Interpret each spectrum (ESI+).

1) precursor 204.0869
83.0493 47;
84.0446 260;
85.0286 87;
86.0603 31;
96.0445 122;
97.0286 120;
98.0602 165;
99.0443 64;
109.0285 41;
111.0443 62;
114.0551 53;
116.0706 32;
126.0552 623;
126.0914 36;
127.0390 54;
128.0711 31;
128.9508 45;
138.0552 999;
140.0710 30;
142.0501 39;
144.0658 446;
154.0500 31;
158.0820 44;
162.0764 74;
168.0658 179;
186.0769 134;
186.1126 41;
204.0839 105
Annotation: Composition C8H14NO5+; not identified further. Estimated probability 1.00. Elutes at 49 s.
Annotated peaks: 83.0493 = C5H7O+; 84.0446 = C4H6NO+; 85.0286 = C4H5O2+; 96.0445 = C5H6NO+; 97.0286 = C5H5O2+; 98.0602 = C5H8NO+; 99.0443 = C5H7O2+; 109.0285 = C6H5O2+; 111.0443 = C6H7O2+; 114.0551 = C5H8NO2+; 126.0552 = C6H8NO2+; 127.0390 = C6H7O3+; 138.0552 = C7H8NO2+; 144.0658 = C6H10NO3+; 158.0820 = C7H12NO3+; 162.0764 = C6H12NO4+; 168.0658 = C8H10NO3+; 186.0769 = C8H12NO4+

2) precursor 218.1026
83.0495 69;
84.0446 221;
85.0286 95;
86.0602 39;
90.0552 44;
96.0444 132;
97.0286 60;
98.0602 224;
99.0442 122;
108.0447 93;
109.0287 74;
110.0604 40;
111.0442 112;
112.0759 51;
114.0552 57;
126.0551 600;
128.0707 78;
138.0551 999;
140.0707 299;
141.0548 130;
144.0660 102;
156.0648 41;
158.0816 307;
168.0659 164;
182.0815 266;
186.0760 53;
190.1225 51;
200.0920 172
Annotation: Composition C9H16NO5+; not identified further. Estimated probability 1.00. Elutes at 49 s.
Annotated peaks: 83.0495 = C5H7O+; 84.0446 = C4H6NO+; 85.0286 = C4H5O2+; 90.0552 = C3H8NO2+; 96.0444 = C5H6NO+; 97.0286 = C5H5O2+; 98.0602 = C5H8NO+; 99.0442 = C5H7O2+; 108.0447 = C6H6NO+; 109.0287 = C6H5O2+; 111.0442 = C6H7O2+; 112.0759 = C6H10NO+; 114.0552 = C5H8NO2+; 126.0551 = C6H8NO2+; 128.0707 = C6H10NO2+; 138.0551 = C7H8NO2+; 140.0707 = C7H10NO2+; 141.0548 = C7H9O3+; 144.0660 = C6H10NO3+; 156.0648 = C7H10NO3+; 158.0816 = C7H12NO3+; 168.0659 = C8H10NO3+; 182.0815 = C9H12NO3+; 186.0760 = C8H12NO4+; 200.0920 = C9H14NO4+

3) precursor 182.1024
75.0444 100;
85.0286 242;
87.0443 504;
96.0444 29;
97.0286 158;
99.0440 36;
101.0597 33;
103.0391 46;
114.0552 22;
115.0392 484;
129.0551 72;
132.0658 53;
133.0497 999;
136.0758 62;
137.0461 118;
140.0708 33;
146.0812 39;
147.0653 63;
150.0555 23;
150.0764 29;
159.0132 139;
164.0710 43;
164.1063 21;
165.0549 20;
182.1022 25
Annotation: C6H16NO5+; most likely C6H12O5 as [M+NH4]+. No structure assigned. Estimated probability 0.95. Elutes at 52 s.
Annotated peaks: 75.0444 = C3H7O2+; 85.0286 = C4H5O2+; 87.0443 = C4H7O2+; 97.0286 = C5H5O2+; 103.0391 = C4H7O3+; 115.0392 = C5H7O3+; 129.0551 = C6H9O3+; 133.0497 = C5H9O4+; 147.0653 = C6H11O4+; 182.1022 = C6H16NO5+ (precursor)

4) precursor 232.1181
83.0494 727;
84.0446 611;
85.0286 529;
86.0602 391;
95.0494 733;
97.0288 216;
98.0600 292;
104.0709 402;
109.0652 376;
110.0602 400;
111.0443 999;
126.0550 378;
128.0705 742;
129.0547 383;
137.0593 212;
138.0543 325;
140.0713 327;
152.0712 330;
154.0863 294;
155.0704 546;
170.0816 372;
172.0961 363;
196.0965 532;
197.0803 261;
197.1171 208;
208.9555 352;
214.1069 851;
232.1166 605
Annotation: Composition C10H18NO5+; not identified further. Estimated probability 0.99. Elutes at 52 s.
Annotated peaks: 83.0494 = C5H7O+; 84.0446 = C4H6NO+; 85.0286 = C4H5O2+; 86.0602 = C4H8NO+; 95.0494 = C6H7O+; 97.0288 = C5H5O2+; 98.0600 = C5H8NO+; 104.0709 = C4H10NO2+; 109.0652 = C7H9O+; 110.0602 = C6H8NO+; 111.0443 = C6H7O2+; 126.0550 = C6H8NO2+; 128.0705 = C6H10NO2+; 129.0547 = C6H9O3+; 137.0593 = C8H9O2+; 138.0543 = C7H8NO2+; 140.0713 = C7H10NO2+; 152.0712 = C8H10NO2+; 154.0863 = C8H12NO2+; 155.0704 = C8H11O3+; 170.0816 = C8H12NO3+; 196.0965 = C10H14NO3+; 197.0803 = C10H13O4+; 214.1069 = C10H16NO4+; 232.1166 = C10H18NO5+ (precursor)

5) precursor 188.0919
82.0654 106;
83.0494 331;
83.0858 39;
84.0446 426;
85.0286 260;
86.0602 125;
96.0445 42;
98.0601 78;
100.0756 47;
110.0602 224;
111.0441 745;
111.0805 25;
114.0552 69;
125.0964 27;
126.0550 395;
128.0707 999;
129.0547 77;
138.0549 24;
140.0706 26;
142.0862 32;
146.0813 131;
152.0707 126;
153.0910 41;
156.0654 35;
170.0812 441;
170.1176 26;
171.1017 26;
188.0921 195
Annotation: Composition C8H14NO4+; not identified further. Likely class: Organooxygen compounds. Estimated probability 1.00. Elutes at 52 s.
Annotated peaks: 82.0654 = C5H8N+; 83.0494 = C5H7O+; 84.0446 = C4H6NO+; 85.0286 = C4H5O2+; 86.0602 = C4H8NO+; 96.0445 = C5H6NO+; 98.0601 = C5H8NO+; 100.0756 = C5H10NO+; 110.0602 = C6H8NO+; 111.0441 = C6H7O2+; 114.0552 = C5H8NO2+; 126.0550 = C6H8NO2+; 128.0707 = C6H10NO2+; 129.0547 = C6H9O3+; 146.0813 = C6H12NO3+; 152.0707 = C8H10NO2+; 170.0812 = C8H12NO3+; 188.0921 = C8H14NO4+ (precursor)

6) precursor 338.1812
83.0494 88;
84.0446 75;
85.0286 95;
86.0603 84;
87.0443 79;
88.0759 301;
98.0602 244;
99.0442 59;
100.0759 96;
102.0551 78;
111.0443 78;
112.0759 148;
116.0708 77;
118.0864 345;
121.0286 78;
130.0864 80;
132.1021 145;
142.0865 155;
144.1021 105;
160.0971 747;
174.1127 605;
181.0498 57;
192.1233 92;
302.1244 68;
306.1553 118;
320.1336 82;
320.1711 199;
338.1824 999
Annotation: Composition C14H28NO8+; not identified further. Estimated probability 0.99. Elutes at 54 s.
Annotated peaks: 83.0494 = C5H7O+; 84.0446 = C4H6NO+; 85.0286 = C4H5O2+; 86.0603 = C4H8NO+; 87.0443 = C4H7O2+; 88.0759 = C4H10NO+; 98.0602 = C5H8NO+; 99.0442 = C5H7O2+; 100.0759 = C5H10NO+; 102.0551 = C4H8NO2+; 111.0443 = C6H7O2+; 112.0759 = C6H10NO+; 116.0708 = C5H10NO2+; 118.0864 = C5H12NO2+; 121.0286 = C7H5O2+; 130.0864 = C6H12NO2+; 132.1021 = C6H14NO2+; 142.0865 = C7H12NO2+; 144.1021 = C7H14NO2+; 160.0971 = C7H14NO3+; 174.1127 = C8H16NO3+; 181.0498 = C9H9O4+; 192.1233 = C8H18NO4+; 306.1553 = C13H24NO7+; 320.1711 = C14H26NO7+; 338.1824 = C14H28NO8+ (precursor)

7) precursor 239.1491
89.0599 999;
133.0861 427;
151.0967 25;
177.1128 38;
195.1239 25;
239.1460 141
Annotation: Composition C10H23O6+; not identified further. Likely class: Organooxygen compounds. Estimated probability 1.00. Elutes at 55 s.
Annotated peaks: 89.0599 = C4H9O2+; 133.0861 = C6H13O3+

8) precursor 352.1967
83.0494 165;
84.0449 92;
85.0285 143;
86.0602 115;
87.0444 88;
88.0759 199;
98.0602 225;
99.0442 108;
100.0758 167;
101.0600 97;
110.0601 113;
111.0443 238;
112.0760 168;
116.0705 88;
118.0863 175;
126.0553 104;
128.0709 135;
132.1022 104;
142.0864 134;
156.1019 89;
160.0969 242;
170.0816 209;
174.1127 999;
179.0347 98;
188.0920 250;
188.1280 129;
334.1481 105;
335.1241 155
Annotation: Composition C15H30NO8+; not identified further. Likely class: Organooxygen compounds. Estimated probability 1.00. Elutes at 59 s.
Annotated peaks: 83.0494 = C5H7O+; 84.0449 = C4H6NO+; 85.0285 = C4H5O2+; 86.0602 = C4H8NO+; 87.0444 = C4H7O2+; 88.0759 = C4H10NO+; 98.0602 = C5H8NO+; 99.0442 = C5H7O2+; 100.0758 = C5H10NO+; 101.0600 = C5H9O2+; 110.0601 = C6H8NO+; 111.0443 = C6H7O2+; 112.0760 = C6H10NO+; 116.0705 = C5H10NO2+; 118.0863 = C5H12NO2+; 126.0553 = C6H8NO2+; 128.0709 = C6H10NO2+; 132.1022 = C6H14NO2+; 142.0864 = C7H12NO2+; 156.1019 = C8H14NO2+; 160.0969 = C7H14NO3+; 170.0816 = C8H12NO3+; 174.1127 = C8H16NO3+; 179.0347 = C9H7O4+; 188.0920 = C8H14NO4+; 188.1280 = C9H18NO3+

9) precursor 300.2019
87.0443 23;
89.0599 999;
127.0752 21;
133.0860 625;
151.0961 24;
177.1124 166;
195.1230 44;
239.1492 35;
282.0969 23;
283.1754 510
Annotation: Best structure, with high confidence: Hexaethylene glycol, OCCOCCOCCOCCOCCOCCO (C12H26O7, [M+NH4]+). Likely class: Organooxygen compounds. Estimated probability 0.94. Elutes at 59 s.
Annotated peaks: 89.0599 = C4H9O2+; 133.0860 = C6H13O3+; 195.1230 = C8H19O5+; 283.1754 = C12H27O7+
Candidates for C12H26O7 [M+NH4]+, with the chance of each: Hexaethylene glycol, OCCOCCOCCOCCOCCOCCO: 94%; something else: 6%

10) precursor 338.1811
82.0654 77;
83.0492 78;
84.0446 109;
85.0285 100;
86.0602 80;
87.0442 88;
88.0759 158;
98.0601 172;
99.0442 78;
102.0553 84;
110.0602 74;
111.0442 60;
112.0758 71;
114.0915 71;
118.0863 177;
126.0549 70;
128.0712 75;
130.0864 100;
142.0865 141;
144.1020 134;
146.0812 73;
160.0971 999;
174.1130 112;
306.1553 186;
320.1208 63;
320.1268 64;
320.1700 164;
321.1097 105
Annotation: Composition C14H28NO8+; not identified further. Likely class: Organooxygen compounds. Estimated probability 1.00. Elutes at 60 s.
Annotated peaks: 82.0654 = C5H8N+; 83.0492 = C5H7O+; 84.0446 = C4H6NO+; 85.0285 = C4H5O2+; 86.0602 = C4H8NO+; 87.0442 = C4H7O2+; 88.0759 = C4H10NO+; 98.0601 = C5H8NO+; 99.0442 = C5H7O2+; 102.0553 = C4H8NO2+; 110.0602 = C6H8NO+; 111.0442 = C6H7O2+; 112.0758 = C6H10NO+; 114.0915 = C6H12NO+; 118.0863 = C5H12NO2+; 126.0549 = C6H8NO2+; 128.0712 = C6H10NO2+; 130.0864 = C6H12NO2+; 142.0865 = C7H12NO2+; 144.1020 = C7H14NO2+; 146.0812 = C6H12NO3+; 160.0971 = C7H14NO3+; 174.1130 = C8H16NO3+; 306.1553 = C13H24NO7+; 320.1700 = C14H26NO7+

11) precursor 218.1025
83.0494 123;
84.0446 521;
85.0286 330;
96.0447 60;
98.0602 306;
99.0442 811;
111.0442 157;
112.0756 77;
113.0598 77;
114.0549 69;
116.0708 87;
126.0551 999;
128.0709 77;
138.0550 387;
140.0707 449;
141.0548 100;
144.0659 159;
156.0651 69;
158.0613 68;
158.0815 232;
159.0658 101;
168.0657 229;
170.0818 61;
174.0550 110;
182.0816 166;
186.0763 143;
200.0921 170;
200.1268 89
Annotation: Composition C9H16NO5+; not identified further. Estimated probability 1.00. Elutes at 63 s.
Annotated peaks: 83.0494 = C5H7O+; 84.0446 = C4H6NO+; 85.0286 = C4H5O2+; 96.0447 = C5H6NO+; 98.0602 = C5H8NO+; 99.0442 = C5H7O2+; 111.0442 = C6H7O2+; 112.0756 = C6H10NO+; 113.0598 = C6H9O2+; 114.0549 = C5H8NO2+; 116.0708 = C5H10NO2+; 126.0551 = C6H8NO2+; 128.0709 = C6H10NO2+; 138.0550 = C7H8NO2+; 140.0707 = C7H10NO2+; 141.0548 = C7H9O3+; 144.0659 = C6H10NO3+; 156.0651 = C7H10NO3+; 158.0815 = C7H12NO3+; 159.0658 = C7H11O4+; 168.0657 = C8H10NO3+; 170.0818 = C8H12NO3+; 182.0816 = C9H12NO3+; 186.0763 = C8H12NO4+; 200.0921 = C9H14NO4+

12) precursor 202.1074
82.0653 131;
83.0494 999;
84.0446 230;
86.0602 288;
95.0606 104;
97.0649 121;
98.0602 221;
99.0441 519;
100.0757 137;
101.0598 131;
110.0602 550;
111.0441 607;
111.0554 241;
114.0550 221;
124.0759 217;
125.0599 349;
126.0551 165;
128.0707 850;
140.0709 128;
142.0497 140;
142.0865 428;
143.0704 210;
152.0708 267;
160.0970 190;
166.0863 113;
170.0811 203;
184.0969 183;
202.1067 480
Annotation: Composition C9H16NO4+; not identified further. Estimated probability 1.00. Elutes at 64 s.
Annotated peaks: 82.0653 = C5H8N+; 83.0494 = C5H7O+; 84.0446 = C4H6NO+; 86.0602 = C4H8NO+; 97.0649 = C6H9O+; 98.0602 = C5H8NO+; 99.0441 = C5H7O2+; 100.0757 = C5H10NO+; 101.0598 = C5H9O2+; 110.0602 = C6H8NO+; 111.0441 = C6H7O2+; 114.0550 = C5H8NO2+; 124.0759 = C7H10NO+; 125.0599 = C7H9O2+; 126.0551 = C6H8NO2+; 128.0707 = C6H10NO2+; 140.0709 = C7H10NO2+; 142.0497 = C6H8NO3+; 142.0865 = C7H12NO2+; 143.0704 = C7H11O3+; 152.0708 = C8H10NO2+; 160.0970 = C7H14NO3+; 166.0863 = C9H12NO2+; 170.0811 = C8H12NO3+; 184.0969 = C9H14NO3+; 202.1067 = C9H16NO4+ (precursor)

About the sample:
Source given for the study: Ocean Environmental Samples
Instrument: Q Exactive
Method: Q Exactive LC-MS
Data set: 220420 PlumesBlooms EnvMetabOrbi
Keywords: Ocean
